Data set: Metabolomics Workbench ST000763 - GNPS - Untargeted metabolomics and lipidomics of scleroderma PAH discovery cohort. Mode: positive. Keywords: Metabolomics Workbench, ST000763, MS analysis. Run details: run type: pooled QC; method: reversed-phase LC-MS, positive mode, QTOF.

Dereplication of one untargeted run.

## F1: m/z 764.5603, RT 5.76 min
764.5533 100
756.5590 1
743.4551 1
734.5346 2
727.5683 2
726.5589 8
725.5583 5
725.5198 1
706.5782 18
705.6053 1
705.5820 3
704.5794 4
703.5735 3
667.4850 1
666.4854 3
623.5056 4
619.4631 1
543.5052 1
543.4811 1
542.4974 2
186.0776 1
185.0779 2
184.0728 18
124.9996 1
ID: [M+H]+ of PC O-36:6, C44H78NO7P (rule-based lipid annotation).
Fragment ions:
764.5533 C44H79NO7P+ (precursor)
666.4854 C38H69NO6P+
623.5056 C41H67O4+
184.0728 C5H15NO4P+
124.9996 C2H6O4P+

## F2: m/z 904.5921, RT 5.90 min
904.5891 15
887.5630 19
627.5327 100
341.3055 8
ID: Ion C47H87NO13P+, likely [M+NH4]+ of C47H83O13P; structure open.
Fragment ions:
904.5891 C47H87NO13P+ (precursor)
887.5630 C47H84O13P+
627.5327 C41H71O4+
341.3055 C21H41O3+

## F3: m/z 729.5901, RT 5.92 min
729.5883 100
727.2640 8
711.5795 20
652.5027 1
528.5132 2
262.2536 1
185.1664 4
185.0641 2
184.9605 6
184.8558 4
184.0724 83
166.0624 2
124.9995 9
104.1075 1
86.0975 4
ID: [M+H]+ of SM 36:2;O2, C41H81N2O6P (rule-based lipid annotation).
Fragment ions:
729.5883 C41H82N2O6P+ (precursor)
711.5795 C41H80N2O5P+
124.9995 C2H6O4P+
86.0975 C5H12N+

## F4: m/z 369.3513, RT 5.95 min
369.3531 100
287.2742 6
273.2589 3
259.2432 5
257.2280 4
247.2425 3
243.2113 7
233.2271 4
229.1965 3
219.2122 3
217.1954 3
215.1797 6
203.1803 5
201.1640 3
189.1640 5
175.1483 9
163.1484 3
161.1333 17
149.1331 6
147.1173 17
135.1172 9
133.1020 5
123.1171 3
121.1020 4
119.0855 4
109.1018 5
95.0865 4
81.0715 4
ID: The ion is C27H45+. Likely class: Steroids and steroid derivatives. Possibly formed in the source.
Fragment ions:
369.3531 C27H45+ (precursor)
287.2742 C21H35+
273.2589 C20H33+
259.2432 C19H31+
247.2425 C18H31+
243.2113 C18H27+
233.2271 C17H29+
217.1954 C16H25+
215.1797 C16H23+
203.1803 C15H23+
201.1640 C15H21+
189.1640 C14H21+
175.1483 C13H19+
163.1484 C12H19+
161.1333 C12H17+
149.1331 C11H17+
147.1173 C11H15+
135.1172 C10H15+
133.1020 C10H13+
123.1171 C9H15+
121.1020 C9H13+
119.0855 C9H11+
109.1018 C8H13+
95.0865 C7H11+

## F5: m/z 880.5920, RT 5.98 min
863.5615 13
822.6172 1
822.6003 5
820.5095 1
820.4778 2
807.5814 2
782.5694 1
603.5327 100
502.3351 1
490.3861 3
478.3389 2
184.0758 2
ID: Fragments are those of a phosphatidylinositol. Mass fits PI 36:2, C45H83O13P, as [M+NH4]+.
Fragment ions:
863.5615 C45H84O13P+
603.5327 C39H71O4+

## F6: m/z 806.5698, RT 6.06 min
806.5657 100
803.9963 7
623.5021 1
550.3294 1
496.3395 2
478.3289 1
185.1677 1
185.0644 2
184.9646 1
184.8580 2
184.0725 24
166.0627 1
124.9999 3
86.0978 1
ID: Level 3: PC 38:6 | C46H80NO8P | [M+H]+.
Fragment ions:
806.5657 C46H81NO8P+ (precursor)
496.3395 C24H51NO7P+
184.0725 C5H15NO4P+
124.9999 C2H6O4P+

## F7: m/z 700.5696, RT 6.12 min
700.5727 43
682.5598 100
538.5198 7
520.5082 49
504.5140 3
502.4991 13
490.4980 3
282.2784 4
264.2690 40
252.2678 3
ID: [M+H]+ of HexCer 18:1;O2/16:0, C40H77NO8 (rule-based lipid annotation).
Fragment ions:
700.5727 C40H78NO8+ (precursor)
682.5598 C40H76NO7+
538.5198 C34H68NO3+
520.5082 C34H66NO2+
502.4991 C34H64NO+
282.2784 C18H36NO+
264.2690 C18H34N+

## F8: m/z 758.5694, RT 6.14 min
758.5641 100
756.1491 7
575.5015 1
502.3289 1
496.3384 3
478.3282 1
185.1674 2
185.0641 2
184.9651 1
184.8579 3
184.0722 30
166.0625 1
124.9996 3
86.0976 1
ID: Level 3: PC 34:2 | C42H80NO8P | [M+H]+.
Fragment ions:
758.5641 C42H81NO8P+ (precursor)
496.3384 C24H51NO7P+
184.0722 C9H12O4+•
124.9996 C2H6O4P+

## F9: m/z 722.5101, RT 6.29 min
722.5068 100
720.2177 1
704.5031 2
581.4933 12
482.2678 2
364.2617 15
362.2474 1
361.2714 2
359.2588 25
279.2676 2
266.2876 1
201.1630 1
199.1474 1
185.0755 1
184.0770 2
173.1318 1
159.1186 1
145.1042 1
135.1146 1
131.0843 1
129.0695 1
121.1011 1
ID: Formula only (level 4): ion C41H73NO7P+; adduct uncertain.
Fragment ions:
722.5068 C41H73NO7P+ (precursor)
704.5031 C41H71NO6P+
581.4933 C39H65O3+
482.2678 C25H41NO6P+
364.2617 C18H39NO4P+
359.2588 C23H35O3+
279.2676 C19H35O+
201.1630 C15H21+

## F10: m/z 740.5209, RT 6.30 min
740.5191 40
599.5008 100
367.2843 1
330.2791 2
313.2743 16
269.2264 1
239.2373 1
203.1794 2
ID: Lipid: PE 36:4 (C41H74NO8P, [M+H]+).
Fragment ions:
740.5191 C41H75NO8P+ (precursor)
599.5008 C39H67O4+
313.2743 C19H37O3+

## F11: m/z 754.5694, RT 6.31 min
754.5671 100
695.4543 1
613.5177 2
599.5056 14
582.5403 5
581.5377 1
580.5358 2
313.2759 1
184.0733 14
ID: Not annotated.

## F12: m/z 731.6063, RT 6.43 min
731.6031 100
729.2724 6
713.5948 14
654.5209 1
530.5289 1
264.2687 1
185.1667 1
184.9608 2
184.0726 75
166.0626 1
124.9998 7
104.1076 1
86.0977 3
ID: Fragments are those of a sphingomyelin. Mass fits SM 36:1;O2, C41H83N2O6P, as [M+H]+. Only the total of carbons and double bonds is known.
Fragment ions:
731.6031 C41H84N2O6P+ (precursor)
713.5948 C41H82N2O5P+
184.0726 C5H15NO4P+
124.9998 C2H6O4P+

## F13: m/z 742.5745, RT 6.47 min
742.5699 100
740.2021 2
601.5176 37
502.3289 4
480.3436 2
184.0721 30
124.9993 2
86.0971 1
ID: [M+H]+ of PC O-34:3, C42H80NO7P (rule-based lipid annotation).
Fragment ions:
742.5699 C42H81NO7P+ (precursor)
601.5176 C39H69O4+
502.3289 C26H49NO6P+
480.3436 C24H51NO6P+
124.9993 C2H6O4P+

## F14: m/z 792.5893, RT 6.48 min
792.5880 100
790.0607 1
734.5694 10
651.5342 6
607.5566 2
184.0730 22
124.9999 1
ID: Lipid: PC O-38:6 (C46H82NO7P, [M+H]+).
Fragment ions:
792.5880 C46H83NO7P+ (precursor)
184.0730 C5H15NO4P+

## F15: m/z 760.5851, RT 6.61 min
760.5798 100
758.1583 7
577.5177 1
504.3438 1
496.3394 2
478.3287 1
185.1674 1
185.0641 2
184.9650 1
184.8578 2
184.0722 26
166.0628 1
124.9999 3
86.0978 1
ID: Fragments are those of a phosphatidylcholine. Mass fits PC 34:1, C42H82NO8P, as [M+H]+.
Fragment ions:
760.5798 C42H83NO8P+ (precursor)
496.3394 C24H51NO7P+
184.0722 C9H12O4+•
124.9999 C2H6O4P+

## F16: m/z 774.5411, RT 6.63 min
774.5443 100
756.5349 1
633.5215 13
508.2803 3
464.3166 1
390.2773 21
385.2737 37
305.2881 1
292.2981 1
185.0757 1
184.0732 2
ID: The ion is C45H77NO7P+.
Fragment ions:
774.5443 C45H77NO7P+ (precursor)
508.2803 C27H43NO6P+
390.2773 C20H41NO4P+
385.2737 C25H37O3+
184.0732 C5H15NO4P+

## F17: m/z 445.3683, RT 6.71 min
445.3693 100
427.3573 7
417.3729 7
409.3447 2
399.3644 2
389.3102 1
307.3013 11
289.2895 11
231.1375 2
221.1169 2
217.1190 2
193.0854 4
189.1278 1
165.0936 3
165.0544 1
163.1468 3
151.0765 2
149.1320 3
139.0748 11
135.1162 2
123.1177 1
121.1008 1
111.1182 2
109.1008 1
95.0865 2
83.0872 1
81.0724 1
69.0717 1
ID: The ion is C29H49O3+.
Fragment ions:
445.3693 C29H49O3+ (precursor)
427.3573 C29H47O2+
417.3729 C28H49O2+
409.3447 C29H45O+
399.3644 C28H47O+
307.3013 C21H39O+
289.2895 C21H37+
231.1375 C15H19O2+
221.1169 C13H17O3+
193.0854 C11H13O3+
189.1278 C13H17O+
165.0544 C9H9O3+
151.0765 C9H11O2+
149.1320 C11H17+
139.0748 C8H11O2+
135.1162 C10H15+
123.1177 C9H15+
121.1008 C9H13+
109.1008 C8H13+
95.0865 C7H11+

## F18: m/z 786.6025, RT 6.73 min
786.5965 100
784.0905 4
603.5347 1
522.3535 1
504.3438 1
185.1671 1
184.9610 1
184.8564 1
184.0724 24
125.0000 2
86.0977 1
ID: PC 36:2, C44H84NO8P, [M+H]+; phosphatidylcholine by its class-specific fragments.
Fragment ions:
786.5965 C44H85NO8P+ (precursor)
522.3535 C26H53NO7P+
184.0724 C9H12O4+•
125.0000 C2H6O4P+

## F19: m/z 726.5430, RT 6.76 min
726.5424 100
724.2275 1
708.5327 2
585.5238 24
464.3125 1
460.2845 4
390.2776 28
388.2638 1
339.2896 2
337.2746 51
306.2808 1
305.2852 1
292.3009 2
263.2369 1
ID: Lipid PE O-36:4 (C41H76NO7P, [M+H]+); chains and positions are not fixed.
Fragment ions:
726.5424 C41H77NO7P+ (precursor)
708.5327 C41H75NO6P+
585.5238 C39H69O3+
460.2845 C23H43NO6P+
337.2746 C21H37O3+

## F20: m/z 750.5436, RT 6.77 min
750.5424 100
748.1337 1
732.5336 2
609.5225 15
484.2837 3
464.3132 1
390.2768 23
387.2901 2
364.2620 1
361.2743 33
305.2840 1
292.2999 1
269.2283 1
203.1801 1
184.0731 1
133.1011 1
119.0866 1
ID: Ion C43H77NO7P+, likely [M+H]+ of C43H76NO7P; structure open. Likely class: Glycerophospholipids.
Fragment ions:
750.5424 C43H77NO7P+ (precursor)
732.5336 C43H75NO6P+
484.2837 C25H43NO6P+
390.2768 C20H41NO4P+
387.2901 C25H39O3+
361.2743 C23H37O3+

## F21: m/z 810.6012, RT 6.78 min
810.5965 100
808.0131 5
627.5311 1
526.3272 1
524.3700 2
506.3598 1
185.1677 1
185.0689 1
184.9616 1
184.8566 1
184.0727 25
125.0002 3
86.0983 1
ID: phosphatidylcholine; PC 38:4; C46H84NO8P; [M+H]+.
Fragment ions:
810.5965 C46H85NO8P+ (precursor)
524.3700 C26H55NO7P+
184.0727 C5H15NO4P+
125.0002 C2H6O4P+

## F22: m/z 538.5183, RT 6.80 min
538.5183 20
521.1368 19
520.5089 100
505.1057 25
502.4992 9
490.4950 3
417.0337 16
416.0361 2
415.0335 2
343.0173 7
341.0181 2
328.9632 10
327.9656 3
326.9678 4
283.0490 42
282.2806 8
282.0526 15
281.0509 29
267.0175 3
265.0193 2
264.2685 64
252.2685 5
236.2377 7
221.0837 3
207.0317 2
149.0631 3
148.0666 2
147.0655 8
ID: Lipid: Cer 18:1;O2/16:0 (C34H67NO3, [M+H]+).
Fragment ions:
538.5183 C34H68NO3+ (precursor)
520.5089 C34H66NO2+
502.4992 C34H64NO+
282.2806 C18H36NO+
264.2685 C18H34N+
252.2685 C17H34N+
236.2377 C16H30N+
